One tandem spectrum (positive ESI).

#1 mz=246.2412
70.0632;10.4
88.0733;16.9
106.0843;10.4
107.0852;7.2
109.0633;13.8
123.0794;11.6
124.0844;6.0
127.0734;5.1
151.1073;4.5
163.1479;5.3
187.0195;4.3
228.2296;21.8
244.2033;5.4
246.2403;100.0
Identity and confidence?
Composition C14H32NO2+; not identified further. Confidence 0.98. Observed at 5.1 min.
Assigned peaks: 107.0852 C8H11+; 228.2296 C14H30NO+; 246.2403 C14H32NO2+ (precursor)

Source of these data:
Source given for the study: food metagenome
Mass spectrometer: maXis
Preparation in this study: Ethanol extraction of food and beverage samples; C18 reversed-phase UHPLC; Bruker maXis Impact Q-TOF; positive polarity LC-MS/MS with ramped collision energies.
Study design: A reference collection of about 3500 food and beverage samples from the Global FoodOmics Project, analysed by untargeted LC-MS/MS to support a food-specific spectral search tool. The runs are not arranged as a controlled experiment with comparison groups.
Material: food and beverage
Extract: ethanol
Method: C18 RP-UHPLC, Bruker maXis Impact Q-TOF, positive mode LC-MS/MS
Project: Global Foodomics dataset 3500
Tags: food
